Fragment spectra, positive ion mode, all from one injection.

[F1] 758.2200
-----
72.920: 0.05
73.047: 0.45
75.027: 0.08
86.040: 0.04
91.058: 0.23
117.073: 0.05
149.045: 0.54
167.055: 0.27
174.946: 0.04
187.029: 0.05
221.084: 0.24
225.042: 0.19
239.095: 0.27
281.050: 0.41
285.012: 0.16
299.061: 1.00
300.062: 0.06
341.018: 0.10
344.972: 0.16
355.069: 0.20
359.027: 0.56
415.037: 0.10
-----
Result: No confident match or formula. RT 13.1 min.

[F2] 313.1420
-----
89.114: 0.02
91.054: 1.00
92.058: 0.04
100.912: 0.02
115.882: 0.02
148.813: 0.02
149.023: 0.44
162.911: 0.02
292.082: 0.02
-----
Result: Benzyl butyl phthalate, CCCCOC(=O)c1ccccc1C(=O)OCc1ccccc1 or a close isomer (C19H20O4, [M+H]+). RT 13.7 min.
Structure candidates for C19H20O4 [M+H]+, most likely first: Benzyl butyl phthalate, CCCCOC(=O)c1ccccc1C(=O)OCc1ccccc1 (48%); other (52%)
Peaks: 91.054 = C7H7+; 149.023 = C8H5O3+ loss of C11H16O

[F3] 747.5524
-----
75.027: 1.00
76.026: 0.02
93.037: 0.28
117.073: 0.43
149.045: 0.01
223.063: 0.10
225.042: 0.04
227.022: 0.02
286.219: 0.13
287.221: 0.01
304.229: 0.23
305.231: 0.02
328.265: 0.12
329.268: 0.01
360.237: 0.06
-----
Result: Unknown. RT 13.6 min.

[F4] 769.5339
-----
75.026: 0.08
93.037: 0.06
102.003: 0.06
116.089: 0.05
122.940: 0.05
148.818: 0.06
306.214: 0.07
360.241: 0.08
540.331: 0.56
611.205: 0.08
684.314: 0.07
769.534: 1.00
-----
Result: No confident match or formula. RT 13.8 min.

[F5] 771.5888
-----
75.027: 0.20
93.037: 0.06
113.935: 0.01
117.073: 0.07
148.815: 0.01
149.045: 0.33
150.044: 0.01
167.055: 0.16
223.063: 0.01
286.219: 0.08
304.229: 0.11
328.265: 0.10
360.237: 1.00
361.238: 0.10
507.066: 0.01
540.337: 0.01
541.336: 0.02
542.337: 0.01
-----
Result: Unknown. RT 13.5 min.

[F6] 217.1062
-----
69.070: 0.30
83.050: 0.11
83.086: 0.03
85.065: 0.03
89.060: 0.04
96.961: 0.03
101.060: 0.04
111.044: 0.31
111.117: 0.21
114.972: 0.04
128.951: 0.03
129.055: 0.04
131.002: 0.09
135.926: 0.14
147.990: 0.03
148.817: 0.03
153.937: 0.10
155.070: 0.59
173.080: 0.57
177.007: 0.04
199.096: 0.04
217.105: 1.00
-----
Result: Unassigned. RT 14.2 min.

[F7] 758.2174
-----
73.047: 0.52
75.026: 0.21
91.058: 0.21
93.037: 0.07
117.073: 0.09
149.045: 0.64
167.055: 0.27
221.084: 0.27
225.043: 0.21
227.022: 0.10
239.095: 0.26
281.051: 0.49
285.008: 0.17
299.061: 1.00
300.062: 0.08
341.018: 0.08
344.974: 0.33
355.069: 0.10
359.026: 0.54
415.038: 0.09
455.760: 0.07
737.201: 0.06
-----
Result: Unassigned. RT 13.5 min.

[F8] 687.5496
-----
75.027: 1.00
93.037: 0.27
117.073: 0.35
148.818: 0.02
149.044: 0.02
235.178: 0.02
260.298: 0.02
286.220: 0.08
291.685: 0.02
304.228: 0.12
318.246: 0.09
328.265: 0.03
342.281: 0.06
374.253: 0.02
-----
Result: Not annotated. RT 12.7 min.

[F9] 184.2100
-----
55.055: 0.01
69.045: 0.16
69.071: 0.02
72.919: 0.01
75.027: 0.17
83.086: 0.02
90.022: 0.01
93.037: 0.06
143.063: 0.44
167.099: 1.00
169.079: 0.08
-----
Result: No annotation. RT 13.3 min.

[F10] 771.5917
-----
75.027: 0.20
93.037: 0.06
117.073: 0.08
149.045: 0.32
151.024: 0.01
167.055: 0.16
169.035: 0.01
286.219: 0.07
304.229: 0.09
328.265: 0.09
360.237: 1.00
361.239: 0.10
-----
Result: Unknown. RT 12.2 min.

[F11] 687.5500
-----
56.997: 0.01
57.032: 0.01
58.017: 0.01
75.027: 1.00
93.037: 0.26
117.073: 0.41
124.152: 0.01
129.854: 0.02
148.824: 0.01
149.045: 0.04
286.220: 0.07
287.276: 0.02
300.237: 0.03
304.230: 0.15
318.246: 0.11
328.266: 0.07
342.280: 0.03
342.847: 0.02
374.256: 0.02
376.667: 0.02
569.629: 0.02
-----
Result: No confident match or formula. RT 12.9 min.

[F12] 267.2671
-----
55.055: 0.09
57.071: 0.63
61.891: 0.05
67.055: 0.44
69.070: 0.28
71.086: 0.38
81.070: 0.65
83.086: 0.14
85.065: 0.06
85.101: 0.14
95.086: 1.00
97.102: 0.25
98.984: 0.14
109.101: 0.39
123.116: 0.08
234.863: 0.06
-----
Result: Ion formula C18H35O+; adduct and structure open. RT 12.2 min.
Peaks: 55.055 = C4H7+; 57.071 = C4H9+; 67.055 = C5H7+; 69.070 = C5H9+ loss of C13H26O; 71.086 = C5H11+ loss of C13H24O; 81.070 = C6H9+ loss of C12H26O; 83.086 = C6H11+ loss of C12H24O; 85.065 = C5H9O+ loss of C13H26; 85.101 = C6H13+ loss of C12H22O; 95.086 = C7H11+ loss of C11H24O; 97.102 = C7H13+ loss of C11H22O; 109.101 = C8H13+ loss of C10H22O; 123.116 = C9H15+ loss of C9H20O

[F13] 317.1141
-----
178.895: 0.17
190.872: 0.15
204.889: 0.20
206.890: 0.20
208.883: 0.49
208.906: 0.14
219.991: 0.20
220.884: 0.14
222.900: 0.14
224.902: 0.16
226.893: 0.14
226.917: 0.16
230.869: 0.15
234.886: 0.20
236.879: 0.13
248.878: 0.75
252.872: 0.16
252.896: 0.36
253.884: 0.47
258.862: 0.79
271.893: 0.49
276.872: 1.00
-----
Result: No annotation. RT 14.2 min.

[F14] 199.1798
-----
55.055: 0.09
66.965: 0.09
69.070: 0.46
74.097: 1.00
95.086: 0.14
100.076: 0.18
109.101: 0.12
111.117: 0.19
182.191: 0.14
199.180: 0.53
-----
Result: C11H23N2O+; most likely C11H22N2O as [M+H]+. No structure assigned. Class: Organic carbonic acids and derivatives. RT 13.3 min.
Structure candidates for C11H22N2O [M+H]+, most likely first: 3-cyclohexyl-1,1-diethylurea, CCN(CC)C(=O)NC1CCCCC1 (21%); other (79%)
Peaks: 55.055 = C4H7+ loss of C7H16N2O; 69.070 = C5H9+ loss of C6H14N2O; 74.097 = C4H12N+ loss of C7H11NO; 95.086 = C7H11+ loss of C4H12N2O; 100.076 = C5H10NO+ loss of C6H13N; 109.101 = C8H13+ loss of C3H10N2O; 111.117 = C8H15+ loss of C3H8N2O; 199.180 = C11H23N2O+ precursor

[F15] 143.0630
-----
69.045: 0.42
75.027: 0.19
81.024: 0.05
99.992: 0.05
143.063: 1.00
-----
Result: C6H11N2S+; most likely C6H10N2S as [M+H]+. No structure assigned. RT 12.2 min.
Structure candidates for C6H10N2S [M+H]+, most likely first: 3-imidazol-1-ylpropane-1-thiol, SCCCn1ccnc1 (26%); 1-imidazol-1-ylpropane-2-thiol, CC(S)Cn1ccnc1 (8%); 2-pyrazol-1-ylpropane-2-thiol, CC(C)(S)n1cccn1 (6%); other (60%)
Peaks: 69.045 = C3H5N2+ loss of C3H6S; 75.027 = C3H7S+ loss of C3H4N2; 143.063 = C6H11N2S+ precursor

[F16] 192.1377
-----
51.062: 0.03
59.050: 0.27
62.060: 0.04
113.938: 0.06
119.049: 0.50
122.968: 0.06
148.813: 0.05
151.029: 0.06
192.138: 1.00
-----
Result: Ion formula C12H18NO+; adduct and structure open. Class: Benzene and substituted derivatives. RT 13.8 min.
Peaks: 59.050 = C3H7O+ loss of C9H11N; 62.060 = C2H8NO+ loss of C10H10; 119.049 = C8H7O+ loss of C4H11N; 192.138 = C12H18NO+ precursor

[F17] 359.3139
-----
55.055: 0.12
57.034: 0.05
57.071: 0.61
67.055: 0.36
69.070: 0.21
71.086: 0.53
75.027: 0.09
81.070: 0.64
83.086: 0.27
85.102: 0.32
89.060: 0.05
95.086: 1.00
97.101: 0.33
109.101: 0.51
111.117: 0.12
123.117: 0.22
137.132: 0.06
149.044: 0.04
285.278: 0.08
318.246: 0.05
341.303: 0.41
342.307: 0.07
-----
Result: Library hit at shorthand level: MG 18:0 | C21H42O4 | [M+H]+. RT 12.3 min.
Peaks: 55.055 = C4H7+; 57.034 = C3H5O+; 57.071 = C4H9+; 67.055 = C5H7+; 69.070 = C5H9+; 71.086 = C5H11+; 81.070 = C6H9+; 83.086 = C6H11+; 85.102 = C6H13+; 95.086 = C7H11+; 97.101 = C7H13+; 109.101 = C8H13+; 111.117 = C8H15+; 123.117 = C9H15+; 137.132 = C10H17+; 285.278 = C18H37O2+ loss of C3H6O2; 341.303 = C21H41O3+ loss of H2O

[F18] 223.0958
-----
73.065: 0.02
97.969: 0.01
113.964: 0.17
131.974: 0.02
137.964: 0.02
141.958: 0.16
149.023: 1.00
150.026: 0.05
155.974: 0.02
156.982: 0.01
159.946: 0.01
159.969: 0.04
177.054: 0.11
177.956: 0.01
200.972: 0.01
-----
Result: Diethyl phthalate, CCOC(=O)c1ccccc1C(=O)OCC; C12H14O4, [M+H]+. No standard was run. Class: Benzene and substituted derivatives. RT 14.3 min.
Structure candidates for C12H14O4 [M+H]+, most likely first: Diethyl phthalate, CCOC(=O)c1ccccc1C(=O)OCC (95%); other (5%)
Peaks: 149.023 = C8H5O3+ loss of C4H10O; 177.054 = C10H9O3+ loss of C2H6O

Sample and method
The study covers: Bacteria, Fungi
MS platform: Q Exactive Plus
Material: building material coupon swab
Setting: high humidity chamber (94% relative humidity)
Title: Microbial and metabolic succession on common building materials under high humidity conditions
Keywords: metabolomics, built environment
